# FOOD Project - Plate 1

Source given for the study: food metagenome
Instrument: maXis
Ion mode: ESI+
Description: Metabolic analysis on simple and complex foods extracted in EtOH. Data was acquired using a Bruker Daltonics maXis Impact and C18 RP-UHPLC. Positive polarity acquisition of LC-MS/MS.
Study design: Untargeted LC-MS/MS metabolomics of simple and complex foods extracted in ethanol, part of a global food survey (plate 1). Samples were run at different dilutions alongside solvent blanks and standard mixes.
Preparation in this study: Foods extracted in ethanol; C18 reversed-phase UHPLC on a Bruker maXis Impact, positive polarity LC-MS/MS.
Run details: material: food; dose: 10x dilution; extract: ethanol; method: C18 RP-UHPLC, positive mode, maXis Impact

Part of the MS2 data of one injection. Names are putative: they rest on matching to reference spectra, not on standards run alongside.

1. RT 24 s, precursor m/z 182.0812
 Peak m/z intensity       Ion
  91.0546    100.00 C7H7+ benzyl/tropylium
  92.0585      8.91
  95.0498     52.54 C6H7O+ from *c1ccc(O)cc1
 103.0553      6.67
 105.0443     16.80
 107.0499     21.26 C7H7O+ hydroxybenzyl
 119.0495     69.14 C8H7O+ (loss of CH5NO2)
 123.0439     52.54 C7H7O2+ (loss of C2H5NO)
 136.0756     81.01 C8H10NO+ tyrosine immonium
 147.0428      6.70
Call: [M+H]+, C9H11NO3, NC(Cc1ccc(O)cc1)C(=O)O, Tyrosine [level 2]. Belongs to Organic acids and derivatives > Carboxylic acids and derivatives.

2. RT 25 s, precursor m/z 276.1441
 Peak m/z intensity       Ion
  86.0963     15.34 C5H12N+
  87.0317     17.48
 112.0395     16.37 C5H6NO2+
 128.1080     15.86 C7H14NO+
 161.0674     29.30
 212.1269     34.77
 214.1076     11.20 C10H16NO4+ (loss of C2H6O2)
 230.1383    100.00 C11H20NO4+ (loss of CH2O2)
 231.1402     13.09
 258.1322     27.64
Call: Ion formula C12H22NO6+; adduct and structure open. Class: Carboxylic acids and derivatives.
Possible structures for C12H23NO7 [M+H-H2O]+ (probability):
CC(C)CC(NCC(=O)C(O)C(O)C(O)CO)C(=O)O (18%)
CC(C)CC(NC(C=O)C(O)C(O)C(O)CO)C(=O)O (16%)
none of these (66%)

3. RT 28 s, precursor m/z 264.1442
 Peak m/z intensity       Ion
  86.0965     22.12 C5H12N+
  87.0325     17.74
 116.0703      9.15 C5H10NO2+
 128.1066     12.37 C7H14NO+
 131.0579     22.27
 132.1024     14.51 C6H14NO2+
 182.1176     27.49 C10H16NO2+ (loss of CH6O4)
 200.1276    100.00 C10H18NO3+ (loss of CH2O2 + H2O)
 201.1329     10.32
 228.1236     22.24 C11H18NO4+ (loss of 2 H2O)
Call: Ion C11H22NO6+, likely [M+H]+ of C11H21NO6; structure open. Class: Carboxylic acids and derivatives.
Possible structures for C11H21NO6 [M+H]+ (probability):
CC(C)CC(NCC(=O)C(O)C(O)CO)C(=O)O (19%)
CC(C)CC(NCC1(O)OCC(O)C1O)C(=O)O (in silico) (16%)
none of these (65%)

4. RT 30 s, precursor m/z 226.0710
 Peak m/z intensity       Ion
 106.0663      7.54
 134.0589     19.31
 145.0284      6.96 C9H5O2+ (loss of CH7NO3)
 149.0233     22.09 C8H5O3+ (loss of C2H7NO2)
 162.0551    100.00 C9H8NO2+ (loss of CH2O2 + H2O)
 163.0399      6.74 C9H7O3+ (loss of CH5NO2)
 163.0574      7.91
 167.0335     39.53 C8H7O4+ (loss of C2H5NO)
 180.0646     31.42 C9H10NO3+ (loss of CH2O2)
 209.0445     15.93 C10H9O5+ (loss of NH3)
Call: Ion C10H12NO5+, likely [M+H]+ of C10H11NO5; structure open. Class: Carboxylic acids and derivatives.
Possible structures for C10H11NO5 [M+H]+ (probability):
3-carboxytyrosine, NC(Cc1ccc(O)c(C(=O)O)c1)C(=O)O (50%)
none of these (50%)

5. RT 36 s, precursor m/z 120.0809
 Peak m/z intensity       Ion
  77.0388     24.93 C6H5+ (loss of C2H5N)
  91.0545     42.50 C7H7+ (loss of CH3N)
  95.0491     48.83
 102.0465     11.29  C8H6+•
 103.0543    100.00 C8H7+ (loss of NH3)
 104.0583      8.41
 105.0445     75.73
 106.0476      4.79
 118.0639     10.91
 120.0806     20.84 precursor
Call: Ion formula C8H10N+; adduct and structure open.

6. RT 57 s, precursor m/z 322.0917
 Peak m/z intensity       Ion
 116.0701     19.36 C5H10NO2+
 146.0603     41.06 C9H8NO+
 147.0638      8.77
 151.0411      5.26
 179.0351      5.38
 207.0286    100.00 C10H7O5+
 208.0310     16.53
 214.0966      6.99
 258.1330      8.94
 260.0971      5.46
Call: Ion C15H16NO7+, likely [M+H]+ of C15H15NO7; structure open. Class: Carboxylic acids and derivatives.

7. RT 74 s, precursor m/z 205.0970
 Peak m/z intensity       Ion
 115.0540     18.97 C9H7+ (loss of C2H6N2O2)
 118.0650     95.21 C8H8N+ from *c1c[nH]c2ccccc12
 130.0649     19.27 C9H8N+ indolylmethyl (quinolinium)
 132.0807     31.35 C9H10N+ from *Cc1c[nH]c2ccccc12
 142.0651     23.16 C10H8N+ (loss of CH5NO2)
 143.0727     47.31 C10H9N+•
 144.0805     50.68 C10H10N+ (loss of CH3NO2)
 146.0600    100.00 C9H8NO+ (loss of C2H5NO)
 159.0917     17.64 C10H11N2+ tryptophan immonium
 170.0599     20.41 C11H8NO+ (loss of H2O + NH3)
Call: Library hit: Tryptophan; C11H12N2O2; [M+H]+; NC(Cc1c[nH]c2ccccc12)C(=O)O. Regioisomers cannot be ruled out by MS2. Belongs to Indoles and derivatives.

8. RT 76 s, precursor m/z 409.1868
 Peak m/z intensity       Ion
 144.0784      4.60
 146.0596     22.74 C9H8NO+
 159.0912      5.78 C10H11N2+
 188.0702    100.00 C11H10NO2+
 189.0727     13.04
 205.0974     20.69 C11H13N2O2+
Call: Ion formula C22H25N4O4+; adduct and structure open. Class: Indoles and derivatives.
Possible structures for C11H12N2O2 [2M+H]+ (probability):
Tryptophan, NC(Cc1c[nH]c2ccccc12)C(=O)O (30%)
none of these (70%)

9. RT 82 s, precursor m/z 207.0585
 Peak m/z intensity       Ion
 115.0537      8.95 C9H7+ (loss of CH4N2OS)
 117.0581     16.33 C8H7N+•
 118.0650     41.21 C8H8N+ (loss of C2H3NOS)
 130.0650    100.00 C9H8N+ (loss of CH3NOS)
 132.0811     12.61 C9H10N+ (loss of CHNOS)
 143.0725     19.35 C10H9N+•
 144.0800     16.81 C10H10N+ (loss of HNOS)
 146.0601     34.99 C9H8NO+ (loss of CH3NS)
 173.0294     16.39 C10H7NS+•
 174.0359     11.15
Call: Ion formula C10H11N2OS+; adduct and structure open.

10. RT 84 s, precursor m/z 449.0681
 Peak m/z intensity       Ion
 130.0651    100.00 C9H8N+ indolylmethyl (quinolinium)
 131.0691     12.05
 156.0686      9.94
 162.0373     10.32 C9H8NS+
 173.0297      8.92 C3H9O8+
 174.0371     29.66 C10H8NS+
 189.0480      6.90 C10H9N2S+
 190.0564     14.73 C10H10N2S+•
 207.0591     57.57 C10H11N2OS+
 208.0621      6.69
Call: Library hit: Indolylmethyl glucosinolate; C16H20N2O9S2; [M+H]+; [nH]1cc(CC(=NOS(=O)(=O)O)SC2OC(CO)C(O)C(O)C2O)c2ccccc12. Compound class: Organic oxygen compounds > Organooxygen compounds.

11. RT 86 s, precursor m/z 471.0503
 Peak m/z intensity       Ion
 130.0653     61.13 C9H8N+ indolylmethyl (quinolinium)
 185.0425     49.95
 203.0522      7.63
 207.0580     15.00
 209.0550      9.22 C9H9N2O4+
 213.0610      7.04
 229.0393     51.81
 391.0916    100.00
 392.0938     26.46
 393.0898      8.77
Call: Indolylmethyl glucosinolate, C16H20N2O9S2, [M+Na]+, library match (level 2). SMILES O=S(=O)(O)ON=C(Cc1c[nH]c2ccccc12)SC1OC(CO)C(O)C(O)C1O No standard was run, so an isomer is possible. Compound class: Organooxygen compounds.

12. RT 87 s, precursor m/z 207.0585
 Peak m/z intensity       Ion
 103.0540      4.85   C8H7+
 117.0569     12.78 C8H7N+•
 118.0649      5.84 C8H8N+ (loss of C2H3NOS)
 130.0651    100.00 C9H8N+ (loss of CH3NOS)
 131.0683      7.03
 173.0289     17.68 C10H7NS+•
 174.0359      9.96
Call: Ion formula C10H11N2OS+; adduct and structure open. Class: Indoles and derivatives.

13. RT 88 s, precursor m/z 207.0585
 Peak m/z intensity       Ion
 103.0546      4.65   C8H7+
 117.0570     12.02 C8H7N+•
 118.0646      4.95 C8H8N+ (loss of C2H3NOS)
 130.0652    100.00 C9H8N+ (loss of CH3NOS)
 131.0682     10.25
 155.0607      5.27 C10H7N2+ (loss of H4OS)
 156.0684      4.79
 173.0295     17.63 C10H7NS+•
 174.0363      9.45
Call: Ion C10H11N2OS+, likely [M+H]+ of C10H10N2OS; structure open. Class: Indoles and derivatives.
Possible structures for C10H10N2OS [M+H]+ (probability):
N-hydroxy-2-(1H-indol-3-yl)ethanethioamide, ON=C(S)Cc1c[nH]c2ccccc12 (41%)
none of these (59%)

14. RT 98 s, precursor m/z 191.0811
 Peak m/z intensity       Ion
 118.0652      5.74 C8H8N+ (loss of C2H3NO2)
 128.0493     30.15 C9H6N+ (loss of CH5NO2)
 130.0650      4.52 C9H8N+ (loss of CH3NO2)
 132.0442     19.20 C8H6NO+ (loss of C2H5NO)
 146.0595    100.00 C9H8NO+ (loss of CH3NO)
 147.0627      8.46
 173.0297      5.23
Call: Ion C10H11N2O2+, likely [M+H]+ of C10H10N2O2; structure open.

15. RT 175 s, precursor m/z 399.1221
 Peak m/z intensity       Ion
 147.0681     11.46 C9H9NO+•
 160.0759    100.00 C10H10NO+
 161.0788     11.28
 186.0787      6.97
 204.0471     12.02 C11H10NOS+
 237.0690     15.14 C11H13N2O2S+
Call: Ion C17H23N2O7S+, likely [M+H]+ of C17H22N2O7S; structure open.
Possible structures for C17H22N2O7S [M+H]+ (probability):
COc1cccc2[nH]cc(CC(=NO)SC3OC(CO)C(O)C(O)C3O)c12 (49%)
none of these (51%)

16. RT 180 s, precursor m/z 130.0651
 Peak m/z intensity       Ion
  77.0395     13.49 C6H5+ (loss of C3H3N)
  95.0492     14.40
 102.0462      4.06  C8H6+•
 103.0545     36.96 C8H7+ (loss of HCN)
 104.0578      6.07
 105.0446     33.06
 106.0484      5.62
 128.0495      6.51
 130.0650    100.00 precursor
Call: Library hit: Quinoline; C9H7N; [M+H]+; c1ccc2ncccc2c1. The spectrum does not separate it from Isoquinoline (c1ccc2cnccc2c1). Compound class: Organoheterocyclic compounds > Quinolines and derivatives.

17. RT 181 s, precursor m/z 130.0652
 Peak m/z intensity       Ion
  77.0391     18.53 C6H5+ (loss of C3H3N)
  78.0430      1.95
  95.0495     28.56
 102.0461      5.16  C8H6+•
 103.0536     44.58 C8H7+ (loss of HCN)
 104.0579      5.26
 105.0449     44.38
 106.0468      2.27
 128.0482     10.08
 130.0651    100.00 precursor
Call: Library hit: Quinoline; C9H7N; [M+H]+; c1ccnc2ccccc12. Could also be Isoquinoline (c1ccc2cnccc2c1). Class: Organoheterocyclic compounds > Quinolines and derivatives.

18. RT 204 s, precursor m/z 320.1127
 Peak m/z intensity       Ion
 130.0654    100.00  C9H8N+
 131.0677      7.47
 154.0652     13.56 C11H8N+
 168.0812      5.31 C12H10N+
 170.0608      4.12 C11H8NO+
 182.0598     43.14 C12H8NO+
 183.0645      7.08
 210.0545      4.98 C13H8NO2+
 242.0818     12.08 C14H12NO3+ (loss of C2H6O3)
Call: Ion C16H18NO6+, likely [M+H]+ of C16H17NO6; structure open.

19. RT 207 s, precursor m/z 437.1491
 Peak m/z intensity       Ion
  76.0224     13.88 C2H6NS+
 116.0164      7.10 C4H6NOS+
 130.0649    100.00 C9H8N+ indolylmethyl (quinolinium)
 131.0677     10.54
 142.0320      7.40 C6H8NOS+
 144.0113      9.52 C5H6NO2S+
 162.0220     49.17 C5H8NO3S+ from *C(CS)C(=O)NCC(=O)O
 179.0485     60.64
 233.0590     26.44
 308.0909     28.81
Call: Level 2: C19H24N4O6S | [M+H]+ | O=C(O)CNC(=O)C(CS)NC(=O)CCC(NCc1c[nH]c2ccccc12)C(=O)O

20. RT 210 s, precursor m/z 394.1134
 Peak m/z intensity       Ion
 130.0650    100.00  C9H8N+
 131.0689     10.17
 158.0601      9.69 C10H8NO+
 160.0756      4.94 C10H10NO+
 172.0755      5.49 C11H10NO+
 184.0745      4.27
 198.0911      7.59 C13H12NO+
 226.0856     11.84 C14H12NO2+
 330.0966      4.78 C17H16NO6+ (loss of CH2O2 + H2O)
Call: Ion C18H20NO9+, likely [M+H]+ of C18H19NO9; structure open.

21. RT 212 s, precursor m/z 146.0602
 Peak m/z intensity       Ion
  90.0467      7.44
  91.0547    100.00 C7H7+ (loss of C2HNO)
  92.0576      8.51
 117.0576     85.35 C8H7N+•
 118.0656     74.95 C8H8N+ (loss of CO)
 119.0696      9.41
Call: Ion formula C9H8NO+; adduct and structure open.

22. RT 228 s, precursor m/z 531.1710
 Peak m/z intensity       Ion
 147.0445      4.39 C9H7O2+
 175.0392     23.16 C10H7O3+
 207.0652    100.00 C11H11O4+
 208.0684     12.10
Call: Ion formula C23H31O14+; adduct and structure open. Class: Cinnamic acids and derivatives.

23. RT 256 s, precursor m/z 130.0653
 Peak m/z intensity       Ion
  77.0393     14.03 C6H5+ (loss of C3H3N)
  95.0482     13.67
 102.0474      7.43  C8H6+•
 103.0547     52.73 C8H7+ (loss of HCN)
 104.0580      6.60
 105.0446     35.18
 106.0479      4.74
 128.0503      9.34
 130.0654    100.00 precursor
Call: C9H7N, seen as [M+H]+. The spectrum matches Quinoline, c1ccc2ncccc2c1 (MSI level 2). Could also be Isoquinoline (c1ccc2cnccc2c1). Compound class: Organoheterocyclic compounds > Quinolines and derivatives.

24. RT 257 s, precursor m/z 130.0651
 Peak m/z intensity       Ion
  77.0391     13.76 C6H5+ (loss of C3H3N)
  95.0500     18.23
 102.0465      2.58
 103.0539     40.14 C8H7+ (loss of HCN)
 104.0551      2.35
 105.0452     33.20
 106.0484      5.59
 128.0496      9.30
 130.0651    100.00 precursor
Call: Quinoline, C9H7N, [M+H]+, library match (level 2). SMILES c1ccc2ncccc2c1 Could also be Isoquinoline (c1ccc2cnccc2c1). Compound class: Quinolines and derivatives.

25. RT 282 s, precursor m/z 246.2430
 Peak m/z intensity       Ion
  70.0655      3.56
  88.0763     11.00
 102.0906      3.41
 106.0875      9.58
 202.2168      4.02 C12H28NO+ (loss of C2H4O)
 228.2318     16.11 C14H30NO+ (loss of H2O)
 229.2327      3.54
 246.2431    100.00 precursor
Call: Ion formula C14H32NO2+; adduct and structure open. Class: Fatty Acyls.

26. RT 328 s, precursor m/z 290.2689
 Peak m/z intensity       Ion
  88.0760     13.68 C4H10NO+
 118.0869      9.25 C5H12NO2+
 122.0805      4.98 C4H12NO3+
 242.2482    100.00 C15H32NO+ (loss of CH4O2)
 243.2509     17.09
 272.2594      6.62 C16H34NO2+ (loss of H2O)
 290.2691     51.51 precursor
Call: Ion C16H36NO3+, likely [M+H]+ of C16H35NO3; structure open. Class: Organonitrogen compounds.
Possible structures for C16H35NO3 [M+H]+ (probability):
N,N-bis(2-hydroxyethyl)dodecan-1-amine oxide, CCCCCCCCCCCC[N+]([O-])(CCO)CCO (46%)
none of these (54%)

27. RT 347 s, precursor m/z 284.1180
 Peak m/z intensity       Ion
 243.0915     30.49 C17H11N2+ (loss of C2H3N)
 244.0992    100.00 C17H12N2+•
 245.1025     14.20
 256.0990     32.50 C18H12N2+•
 257.1072     80.57 C18H13N2+ (loss of HCN)
 258.1112     14.16
 284.1178     20.97 precursor
Call: Ion formula C19H14N3+; adduct and structure open.

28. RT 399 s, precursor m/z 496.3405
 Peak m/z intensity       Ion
  86.0984      8.33
 104.1066     26.64 C5H14NO+
 124.9990      7.37 C2H6O4P+
 184.0734    100.00 C5H15NO4P+
 185.0749      4.68
 313.2706      4.66
 478.3299      4.73 C24H49NO6P+ (loss of H2O)
 496.3391     22.38 precursor
Call: lysophosphatidylcholine; LPC 16:0; C24H50NO7P; [M+H]+. The spectrum gives chain length, not branching or attachment site.

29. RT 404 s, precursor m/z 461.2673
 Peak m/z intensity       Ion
  95.0853      8.18  C7H11+
  98.9836      8.57  H4O4P+
 107.0863      7.92  C8H11+
 109.1022      8.25  C8H13+
 121.1009      6.36  C9H13+
 127.0158     14.53 C2H8O4P+
 135.1169      7.28 C10H15+
 155.0105      9.07 C3H8O5P+
 335.2580    100.00 C21H35O3+
 336.2612     23.82
Call: Ion C23H42O7P+, likely [M+H]+ of C23H41O7P; structure open. Class: Glycerophospholipids.
Possible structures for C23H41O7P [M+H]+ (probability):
CCC=CCC=CCC=CCCCCCCCC(=O)OCC(O)COP(=O)(O)OCC (44%)
CCC=CCC=CCC=CCCCCCCCC(=O)OC(CO)COP(=O)(O)OCC (in silico) (4%)
none of these (52%)

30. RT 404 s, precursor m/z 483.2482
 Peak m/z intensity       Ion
  93.0708      4.82   C7H9+
  95.0867      5.02
 109.1016      6.87  C8H13+
 121.1011      5.00  C9H13+
 148.9973    100.00 C2H7NaO4P+
 223.0365      5.58
 335.2583     68.99 C21H35O3+
 336.2599     11.76
 357.2390      5.39
 483.2481     45.07 precursor
Call: Ion C23H41NaO7P+, likely [M+Na]+ of C23H41O7P; structure open. Class: Glycerophospholipids.
Possible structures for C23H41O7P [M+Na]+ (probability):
CCC=CCC=CCC=CCCCCCCCC(=O)OCC(O)COP(=O)(O)OCC (43%)
CCC=CCC=CCC=CCCCCCCCC(=O)OC(CO)COP(=O)(O)OCC (in silico) (3%)
none of these (54%)

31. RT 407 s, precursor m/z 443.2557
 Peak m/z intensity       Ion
  98.9844     34.86  H4O4P+
 155.0103    100.00 C3H8O5P+
 183.0417     49.76 C5H12O5P+
 243.2107      4.32 C18H27+
Call: Ion formula C23H40O6P+; adduct and structure open. This ion alone may not settle the call.

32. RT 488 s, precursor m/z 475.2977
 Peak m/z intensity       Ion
 251.0474     89.36 C12H12O4P+
 252.0496     11.43
 307.1084     98.97 C16H20O4P+
 308.1131     22.07
 363.1730    100.00 C20H28O4P+
 364.1737     25.78
 365.1810      4.64
 419.2360      9.92 C24H36O4P+ (loss of C4H8)
Call: Ion C28H44O4P+, likely [M+H]+ of C28H43O4P; structure open. Class: Organic phosphoric acids and derivatives.
Possible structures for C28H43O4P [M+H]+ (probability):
bis(2,4-ditert-butylphenyl) hydrogen phosphate, CC(C)(C)c1ccc(OP(=O)(O)Oc2ccc(C(C)(C)C)cc2C(C)(C)C)c(C(C)(C)C)c1 (30%)
bis(2,6-ditert-butylphenyl) hydrogen phosphate, CC(C)(C)c1cccc(C(C)(C)C)c1OP(=O)(O)Oc1c(C(C)(C)C)cccc1C(C)(C)C (7%)
CC(C)(C)CC(C)(C)c1ccc(OP(=O)(O)Oc2ccc(C(C)(C)CC(C)(C)C)cc2)cc1 (4%)
bis(3,5-ditert-butylphenyl) hydrogen phosphate, CC(C)(C)c1cc(OP(=O)(O)Oc2cc(C(C)(C)C)cc(C(C)(C)C)c2)cc(C(C)(C)C)c1 (3%)
none of these (56%)

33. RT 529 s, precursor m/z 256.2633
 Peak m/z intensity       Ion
  70.0665      6.76
  83.0863      8.50  C6H11+
  84.0811     18.13 C5H10N+
  98.0974      8.50 C6H12N+
 238.2534     13.65 C16H32N+ (loss of H2O)
 239.2532      5.48
 256.2644    100.00 precursor
Call: Ion C16H34NO+, likely [M+H]+ of C16H33NO; structure open.

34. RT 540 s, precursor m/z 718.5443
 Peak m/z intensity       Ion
 262.2528      6.21 C18H32N+
 280.2615      6.94
 282.2805      6.05 C18H36NO+
 298.2730      5.36 C18H36NO2+
 306.2798    100.00 C20H36NO+
 307.2827     20.89
 313.2715      6.70
 538.4796     17.68
 539.4865      8.51
 556.4930     10.41 C33H66NO5+
Call: Ion C39H76NO10+, likely [M+H]+ of C39H75NO10; structure open. Class: Sphingolipids.

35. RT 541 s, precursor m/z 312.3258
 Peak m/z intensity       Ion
  85.1008      1.17  C6H13+
  88.0761     10.25 C4H10NO+
  89.0812      1.26
 242.2874      1.62
 312.3260    100.00 precursor
Call: Ion C20H42NO+, likely [M+H]+ of C20H41NO; structure open.
Possible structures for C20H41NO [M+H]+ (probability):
N-hexadecylbutanamide, CCCCCCCCCCCCCCCCNC(=O)CCC (7%)
N-hexadecyl-2-methylpropanamide, CCCCCCCCCCCCCCCCNC(=O)C(C)C (4%)
none of these (89%)

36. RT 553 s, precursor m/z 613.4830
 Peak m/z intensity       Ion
 109.1010      9.89  C8H13+
 135.1166     11.04 C10H15+
 147.1165      9.81 C11H15+
 149.1328      9.41 C11H17+
 259.2060     11.25 C18H27O+
 261.2212     21.08 C18H29O+
 335.2577     38.87 C21H35O3+
 337.2726     11.18 C21H37O3+
 595.4727     14.64 C39H63O4+ (loss of H2O)
 613.4828    100.00 precursor
Call: Ion formula C39H65O5+; adduct and structure open. Class: Glycerolipids.

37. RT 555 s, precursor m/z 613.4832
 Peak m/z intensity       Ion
  95.0862     13.21  C7H11+
 109.1011     14.00  C8H13+
 135.1164     12.96 C10H15+
 149.1325     12.50 C11H17+
 259.2049     13.77 C18H27O+
 261.2213     21.91 C18H29O+
 335.2583     38.13 C21H35O3+
 337.2730     13.02 C21H37O3+
 595.4731     17.29 C39H63O4+ (loss of H2O)
 613.4836    100.00 precursor
Call: Ion C39H65O5+, likely [M+H]+ of C39H64O5; structure open. Class: Glycerolipids.

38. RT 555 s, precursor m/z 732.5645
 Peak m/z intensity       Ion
 262.2529     26.51 C18H32N+
 263.2390      8.31
 272.2589      9.81 C16H34NO2+
 280.2633     35.67 C18H34NO+
 298.2740     18.08 C18H36NO2+
 534.4896     19.80 C34H64NO3+
 552.4998    100.00 C34H66NO4+
 553.5027     38.13
 570.5101     50.93 C34H68NO5+
 571.5136     19.12
Call: Ion C40H78NO10+, likely [M+H]+ of C40H77NO10; structure open. Class: Sphingolipids.
